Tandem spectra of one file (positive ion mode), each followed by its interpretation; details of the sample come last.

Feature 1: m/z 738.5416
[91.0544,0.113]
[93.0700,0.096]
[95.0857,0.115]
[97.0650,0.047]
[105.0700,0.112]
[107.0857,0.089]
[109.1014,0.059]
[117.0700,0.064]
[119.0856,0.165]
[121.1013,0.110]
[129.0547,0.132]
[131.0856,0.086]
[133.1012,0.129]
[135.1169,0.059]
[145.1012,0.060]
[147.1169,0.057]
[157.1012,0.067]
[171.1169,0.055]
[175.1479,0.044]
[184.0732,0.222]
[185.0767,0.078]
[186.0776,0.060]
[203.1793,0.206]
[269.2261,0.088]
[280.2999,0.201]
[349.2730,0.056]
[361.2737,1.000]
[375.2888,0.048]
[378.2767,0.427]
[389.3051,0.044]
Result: Composition C42H77NO7P+; not identified further. Class: Glycerophospholipids. Retention 54.8 min.
Fragment ions: m/z 91.0544 C7H7+; m/z 93.0700 C7H9+; m/z 95.0857 C7H11+; m/z 97.0650 C6H9O+; m/z 105.0700 C8H9+; m/z 107.0857 C8H11+; m/z 109.1014 C8H13+; m/z 117.0700 C9H9+; m/z 119.0856 C9H11+; m/z 121.1013 C9H13+; m/z 129.0547 C6H9O3+; m/z 131.0856 C10H11+; m/z 133.1012 C10H13+; m/z 135.1169 C10H15+; m/z 145.1012 C11H13+; m/z 147.1169 C11H15+; m/z 157.1012 C12H13+; m/z 171.1169 C13H15+; m/z 175.1479 C13H19+; m/z 184.0732 C5H15NO4P+; m/z 203.1793 C15H23+; m/z 269.2261 C20H29+; m/z 280.2999 C19H38N+; m/z 349.2730 C22H37O3+; m/z 361.2737 C23H37O3+; m/z 375.2888 C24H39O3+; m/z 378.2767 C19H41NO4P+; m/z 389.3051 C25H41O3+

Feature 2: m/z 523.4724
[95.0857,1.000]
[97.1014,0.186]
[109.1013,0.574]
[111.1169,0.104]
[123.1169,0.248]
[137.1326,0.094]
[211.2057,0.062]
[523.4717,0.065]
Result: Composition C33H63O4+; not identified further. Class: Glycerolipids. Retention 56.8 min.
Fragment ions: m/z 95.0857 C7H11+; m/z 97.1014 C7H13+; m/z 109.1013 C8H13+; m/z 111.1169 C8H15+; m/z 123.1169 C9H15+; m/z 137.1326 C10H17+; m/z 211.2057 C14H27O+; m/z 523.4717 C33H63O4+ (precursor)

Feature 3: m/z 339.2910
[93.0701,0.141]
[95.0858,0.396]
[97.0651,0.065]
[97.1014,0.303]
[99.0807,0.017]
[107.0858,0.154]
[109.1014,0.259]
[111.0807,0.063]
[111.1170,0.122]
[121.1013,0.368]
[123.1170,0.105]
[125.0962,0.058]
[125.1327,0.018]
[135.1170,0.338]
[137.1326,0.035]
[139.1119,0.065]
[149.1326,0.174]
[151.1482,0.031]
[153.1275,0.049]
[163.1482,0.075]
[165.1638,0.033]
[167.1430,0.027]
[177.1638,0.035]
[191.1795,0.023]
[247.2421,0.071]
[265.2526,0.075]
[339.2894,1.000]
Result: Composition C21H39O3+; not identified further. Retention 56.6 min.
Fragment ions: m/z 93.0701 C7H9+; m/z 95.0858 C7H11+; m/z 97.0651 C6H9O+; m/z 97.1014 C7H13+; m/z 99.0807 C6H11O+; m/z 107.0858 C8H11+; m/z 109.1014 C8H13+; m/z 111.0807 C7H11O+; m/z 111.1170 C8H15+; m/z 121.1013 C9H13+; m/z 123.1170 C9H15+; m/z 125.0962 C8H13O+; m/z 125.1327 C9H17+; m/z 135.1170 C10H15+; m/z 137.1326 C10H17+; m/z 139.1119 C9H15O+; m/z 149.1326 C11H17+; m/z 151.1482 C11H19+; m/z 153.1275 C10H17O+; m/z 163.1482 C12H19+; m/z 165.1638 C12H21+; m/z 167.1430 C11H19O+; m/z 177.1638 C13H21+; m/z 191.1795 C14H23+; m/z 247.2421 C18H31+ (C3H8O3 lost); m/z 265.2526 C18H33O+ (C3H6O2 lost); m/z 339.2894 C21H39O3+ (precursor)

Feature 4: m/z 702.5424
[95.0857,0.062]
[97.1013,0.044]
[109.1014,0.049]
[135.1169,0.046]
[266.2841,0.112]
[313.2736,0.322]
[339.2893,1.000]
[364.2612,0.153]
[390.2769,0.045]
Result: Likely formula C39H76NO7P ([M+H]+, ion C39H77NO7P+). Class: Glycerophospholipids. Retention 56.2 min.
Fragment ions: m/z 95.0857 C7H11+; m/z 97.1013 C7H13+; m/z 109.1014 C8H13+; m/z 135.1169 C10H15+; m/z 266.2841 C18H36N+; m/z 313.2736 C19H37O3+; m/z 339.2893 C21H39O3+; m/z 364.2612 C18H39NO4P+; m/z 390.2769 C20H41NO4P+

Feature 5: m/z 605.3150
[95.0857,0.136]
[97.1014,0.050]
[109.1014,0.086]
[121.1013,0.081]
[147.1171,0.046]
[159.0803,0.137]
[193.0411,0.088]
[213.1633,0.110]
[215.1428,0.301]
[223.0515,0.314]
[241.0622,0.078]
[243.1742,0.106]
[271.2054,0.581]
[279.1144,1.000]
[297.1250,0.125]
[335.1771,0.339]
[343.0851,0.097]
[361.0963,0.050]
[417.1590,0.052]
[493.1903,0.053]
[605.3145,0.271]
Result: Level 3: C33H50O6P2 | [M+H]+ | Bis (2,4-di-tert-butylphenyl) pentaerythritol diphosphite or isomer | CC(C)(C)c1ccc(OP2OCC3(CO2)COP(Oc2ccc(C(C)(C)C)cc2C(C)(C)C)OC3)c(C(C)(C)C)c1. Retention 56.1 min.
Fragment ions: m/z 159.0803 C11H11O+; m/z 213.1633 C16H21+; m/z 215.1428 C15H19O+; m/z 223.0515 C11H12O3P+; m/z 243.1742 C17H23O+; m/z 271.2054 C19H27O+; m/z 279.1144 C15H20O3P+; m/z 335.1771 C19H28O3P+; m/z 605.3145 C33H51O6P2+ (precursor)

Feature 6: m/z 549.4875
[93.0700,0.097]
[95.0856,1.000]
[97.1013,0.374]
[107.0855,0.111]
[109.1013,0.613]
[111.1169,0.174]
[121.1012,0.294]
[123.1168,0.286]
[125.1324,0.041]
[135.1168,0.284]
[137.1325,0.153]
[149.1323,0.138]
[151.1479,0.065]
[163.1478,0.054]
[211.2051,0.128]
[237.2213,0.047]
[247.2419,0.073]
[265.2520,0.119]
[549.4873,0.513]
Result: Likely formula C35H66O5 ([M+H-H2O]+, ion C35H65O4+). Class: Glycerolipids. Retention 57.1 min.
Fragment ions: m/z 93.0700 C7H9+; m/z 95.0856 C7H11+; m/z 97.1013 C7H13+; m/z 107.0855 C8H11+; m/z 109.1013 C8H13+; m/z 111.1169 C8H15+; m/z 121.1012 C9H13+; m/z 123.1168 C9H15+; m/z 125.1324 C9H17+; m/z 135.1168 C10H15+; m/z 137.1325 C10H17+; m/z 149.1323 C11H17+; m/z 151.1479 C11H19+; m/z 163.1478 C12H19+; m/z 211.2051 C14H27O+; m/z 237.2213 C16H29O+; m/z 247.2419 C18H31+; m/z 265.2520 C18H33O+; m/z 549.4873 C35H65O4+ (precursor)

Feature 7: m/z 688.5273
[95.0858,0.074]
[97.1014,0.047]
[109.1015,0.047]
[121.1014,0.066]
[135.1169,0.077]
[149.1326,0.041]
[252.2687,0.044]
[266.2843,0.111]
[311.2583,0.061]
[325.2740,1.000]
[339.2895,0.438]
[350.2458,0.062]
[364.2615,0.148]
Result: Likely formula C38H74NO7P ([M+H]+, ion C38H75NO7P+). Class: Glycerophospholipids. Retention 54.9 min.
Fragment ions: m/z 95.0858 C7H11+; m/z 97.1014 C7H13+; m/z 109.1015 C8H13+; m/z 121.1014 C9H13+; m/z 135.1169 C10H15+; m/z 149.1326 C11H17+; m/z 252.2687 C17H34N+; m/z 266.2843 C18H36N+; m/z 311.2583 C19H35O3+; m/z 325.2740 C20H37O3+; m/z 339.2895 C21H39O3+; m/z 350.2458 C17H37NO4P+; m/z 364.2615 C18H39NO4P+

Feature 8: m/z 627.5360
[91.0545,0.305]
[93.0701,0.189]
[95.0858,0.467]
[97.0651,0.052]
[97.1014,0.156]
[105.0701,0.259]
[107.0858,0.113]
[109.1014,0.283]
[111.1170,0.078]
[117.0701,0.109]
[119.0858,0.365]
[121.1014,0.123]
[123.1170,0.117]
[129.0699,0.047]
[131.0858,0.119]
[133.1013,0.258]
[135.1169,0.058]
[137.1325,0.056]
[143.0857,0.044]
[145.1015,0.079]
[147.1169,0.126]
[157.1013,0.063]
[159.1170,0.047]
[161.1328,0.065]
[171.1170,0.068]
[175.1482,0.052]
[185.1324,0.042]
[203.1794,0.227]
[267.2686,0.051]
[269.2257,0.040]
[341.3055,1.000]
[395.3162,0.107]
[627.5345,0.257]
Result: Likely formula C41H72O5 ([M+H-H2O]+, ion C41H71O4+). Class: Glycerolipids. Retention 55.2 min.
Fragment ions: m/z 91.0545 C7H7+; m/z 93.0701 C7H9+; m/z 95.0858 C7H11+; m/z 97.0651 C6H9O+; m/z 97.1014 C7H13+; m/z 105.0701 C8H9+; m/z 107.0858 C8H11+; m/z 109.1014 C8H13+; m/z 111.1170 C8H15+; m/z 117.0701 C9H9+; m/z 119.0858 C9H11+; m/z 121.1014 C9H13+; m/z 123.1170 C9H15+; m/z 129.0699 C10H9+; m/z 131.0858 C10H11+; m/z 133.1013 C10H13+; m/z 135.1169 C10H15+; m/z 137.1325 C10H17+; m/z 143.0857 C11H11+; m/z 145.1015 C11H13+; m/z 147.1169 C11H15+; m/z 157.1013 C12H13+; m/z 159.1170 C12H15+; m/z 161.1328 C12H17+; m/z 171.1170 C13H15+; m/z 175.1482 C13H19+; m/z 185.1324 C14H17+; m/z 203.1794 C15H23+; m/z 267.2686 C18H35O+; m/z 269.2257 C20H29+; m/z 341.3055 C21H41O3+; m/z 395.3162 C24H43O4+; m/z 627.5345 C41H71O4+ (precursor)

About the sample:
Organism: Homo sapiens
Mass spectrometer: LTQ Orbitrap Velos
Time: 36 h
Material: cultured lung cells, lipid extract
Strain: Calu-3
Treatment: mock infection
Method: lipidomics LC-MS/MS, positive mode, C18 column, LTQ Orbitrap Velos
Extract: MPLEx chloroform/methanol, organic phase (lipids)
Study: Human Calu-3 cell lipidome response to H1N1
